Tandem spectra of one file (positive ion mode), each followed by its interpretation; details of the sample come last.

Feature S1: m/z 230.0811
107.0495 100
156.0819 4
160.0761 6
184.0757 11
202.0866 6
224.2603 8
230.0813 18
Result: Ion formula C13H12NO3+; adduct and structure open. Elutes at 2.5 min.
Assigned peaks: 107.0495: C7H7O+; 156.0819: C11H10N+ (C2H2O3 lost); 160.0761: C10H10NO+ (C3H2O2 lost); 184.0757: C12H10NO+ (CH2O2 lost); 202.0866: C12H12NO2+ (CO lost); 230.0813: C13H12NO3+ (precursor)

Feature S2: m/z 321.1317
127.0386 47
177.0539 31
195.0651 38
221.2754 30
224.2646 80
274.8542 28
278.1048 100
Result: No confident match or formula. Elutes at 2.5 min.

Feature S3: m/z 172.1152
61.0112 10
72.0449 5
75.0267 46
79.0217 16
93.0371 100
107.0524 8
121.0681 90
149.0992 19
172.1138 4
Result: No confident match or formula. Elutes at 2.5 min.

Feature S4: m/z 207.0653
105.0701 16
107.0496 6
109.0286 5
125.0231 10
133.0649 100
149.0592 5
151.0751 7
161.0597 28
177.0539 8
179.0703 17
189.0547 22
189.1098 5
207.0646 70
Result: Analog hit: Caffeic acid | O=C(O)C=Cc1ccc(O)c(O)c1 | [M+H-H2O]+ | delta +44.0262 | +C2H4O. That gives C11H11O4+. Treat the relationship as a lead only. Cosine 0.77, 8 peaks. Elutes at 2.6 min.
Assigned peaks: 107.0496: C7H7O+; 133.0649: C9H9O+ (C2H2O3 lost); 151.0751: C9H11O2+ (C2O2 lost); 161.0597: C10H9O2+ (CH2O2 lost); 179.0703: C10H11O3+ (CO lost); 189.0547: C11H9O3+ (H2O lost); 207.0646: C11H11O4+ (precursor)

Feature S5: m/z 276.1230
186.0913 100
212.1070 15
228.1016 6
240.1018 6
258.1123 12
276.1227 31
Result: Ion formula C15H18NO4+; adduct and structure open. Elutes at 2.5 min.
Assigned peaks: 186.0913: C12H12NO+ (C3H6O3 lost); 212.1070: C14H14NO+ (CH2O2 + H2O lost); 228.1016: C14H14NO2+ (CH4O2 lost); 240.1018: C15H14NO2+ (2 H2O lost); 258.1123: C15H16NO3+ (H2O lost); 276.1227: C15H18NO4+ (precursor)

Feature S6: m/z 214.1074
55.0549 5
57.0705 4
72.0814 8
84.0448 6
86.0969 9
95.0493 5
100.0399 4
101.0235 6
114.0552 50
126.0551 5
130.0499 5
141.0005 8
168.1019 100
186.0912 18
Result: Ion formula C10H16NO4+; adduct and structure open. Elutes at 2.5 min.
Assigned peaks: 55.0549: C4H7+; 57.0705: C4H9+; 72.0814: C4H10N+; 84.0448: C4H6NO+; 86.0969: C5H12N+; 95.0493: C6H7O+; 100.0399: C4H6NO2+; 101.0235: C4H5O3+; 114.0552: C5H8NO2+; 126.0551: C6H8NO2+ (C4H8O2 lost); 130.0499: C5H8NO3+ (C5H8O lost); 168.1019: C9H14NO2+ (CH2O2 lost)

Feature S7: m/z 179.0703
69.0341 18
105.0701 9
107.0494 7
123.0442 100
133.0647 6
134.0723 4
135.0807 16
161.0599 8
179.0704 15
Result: Ion formula C10H11O3+; adduct and structure open. Elutes at 2.6 min.
Assigned peaks: 69.0341: C4H5O+; 105.0701: C8H9+ (C2H2O3 lost); 107.0494: C7H7O+ (C3H4O2 lost); 123.0442: C7H7O2+ (C3H4O lost); 133.0647: C9H9O+ (CH2O2 lost); 135.0807: C9H11O+ (CO2 lost); 161.0599: C10H9O2+ (H2O lost); 179.0704: C10H11O3+ (precursor)

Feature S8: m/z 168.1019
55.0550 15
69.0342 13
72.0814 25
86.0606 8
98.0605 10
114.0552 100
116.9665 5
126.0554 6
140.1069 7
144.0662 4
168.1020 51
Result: Ion formula C9H14NO2+; adduct and structure open. Elutes at 2.5 min.
Assigned peaks: 55.0550: C4H7+; 69.0342: C4H5O+ (C5H9NO lost); 72.0814: C4H10N+ (C5H4O2 lost); 86.0606: C4H8NO+ (C5H6O lost); 98.0605: C5H8NO+ (C4H6O lost); 114.0552: C5H8NO2+ (C4H6 lost); 126.0554: C6H8NO2+ (C3H6 lost); 140.1069: C8H14NO+ (CO lost); 168.1020: C9H14NO2+ (precursor)
Candidates for C9H15NO3 [M+H-H2O]+, with the chance of each: 1-(2-hydroxybutyl)-3-methylpyrrolidine-2,5-dione, CCC(O)CN1C(=O)CC(C)C1=O 13%; CC1CC(=O)N(C(C)(C)CO)C1=O 3%; none of these 84%

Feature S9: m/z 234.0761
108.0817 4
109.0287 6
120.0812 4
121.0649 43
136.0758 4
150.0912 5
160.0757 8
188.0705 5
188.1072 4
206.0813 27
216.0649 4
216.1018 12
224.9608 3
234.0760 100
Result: Ion formula C12H12NO4+; adduct and structure open. Elutes at 2.6 min.
Assigned peaks: 109.0287: C6H5O2+; 120.0812: C8H10N+; 121.0649: C8H9O+; 136.0758: C8H10NO+ (C4H2O3 lost); 150.0912: C9H12NO+ (C3O3 lost); 160.0757: C10H10NO+ (C2H2O3 lost); 188.0705: C11H10NO2+ (CH2O2 lost); 206.0813: C11H12NO3+ (CO lost); 234.0760: C12H12NO4+ (precursor)

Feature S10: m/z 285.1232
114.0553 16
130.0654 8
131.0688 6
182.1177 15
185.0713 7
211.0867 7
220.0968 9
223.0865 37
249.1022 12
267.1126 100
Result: Ion C16H17N2O3+, likely [M+H]+ of C16H16N2O3; structure open. Elutes at 2.6 min.
Assigned peaks: 114.0553: C5H8NO2+; 130.0654: C9H8N+; 185.0713: C11H9N2O+; 211.0867: C13H11N2O+ (C3H6O2 lost); 220.0968: C12H14NO3+ (C4H3N lost); 223.0865: C14H11N2O+ (C2H6O2 lost); 249.1022: C16H13N2O+ (2 H2O lost); 267.1126: C16H15N2O2+ (H2O lost)

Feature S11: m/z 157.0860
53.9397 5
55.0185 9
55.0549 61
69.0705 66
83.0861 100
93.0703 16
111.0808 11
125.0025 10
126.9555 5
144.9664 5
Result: Ion formula C8H13O3+; adduct and structure open. Elutes at 2.6 min.
Assigned peaks: 55.0185: C3H3O+; 55.0549: C4H7+; 69.0705: C5H9+ (C3H4O3 lost); 83.0861: C6H11+ (C2H2O3 lost); 93.0703: C7H9+ (CH2O2 + H2O lost); 111.0808: C7H11O+ (CH2O2 lost)

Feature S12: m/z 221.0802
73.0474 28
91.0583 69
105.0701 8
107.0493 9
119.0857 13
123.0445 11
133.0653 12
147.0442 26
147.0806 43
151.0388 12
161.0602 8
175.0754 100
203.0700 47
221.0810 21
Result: Ion formula C12H13O4+; adduct and structure open. Elutes at 2.5 min.
Assigned peaks: 105.0701: C8H9+; 107.0493: C7H7O+; 119.0857: C9H11+; 123.0445: C7H7O2+ (C5H6O2 lost); 133.0653: C9H9O+ (C3H4O3 lost); 147.0442: C9H7O2+ (C3H6O2 lost); 147.0806: C10H11O+ (C2H2O3 lost); 151.0388: C8H7O3+ (C4H6O lost); 161.0602: C10H9O2+ (C2H4O2 lost); 175.0754: C11H11O2+ (CH2O2 lost); 203.0700: C12H11O3+ (H2O lost); 221.0810: C12H13O4+ (precursor)

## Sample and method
Listed for the study as a whole: Botrytis cinerea, Bacillus subtilis
Mass spectrometer: Q Exactive HF
Study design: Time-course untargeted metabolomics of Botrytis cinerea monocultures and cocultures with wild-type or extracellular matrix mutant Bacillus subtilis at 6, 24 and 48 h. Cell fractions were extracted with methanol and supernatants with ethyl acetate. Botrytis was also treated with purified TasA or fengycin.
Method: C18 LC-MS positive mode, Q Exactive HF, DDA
Dataset: Botrytis-Bacillus - Interaction
Keywords: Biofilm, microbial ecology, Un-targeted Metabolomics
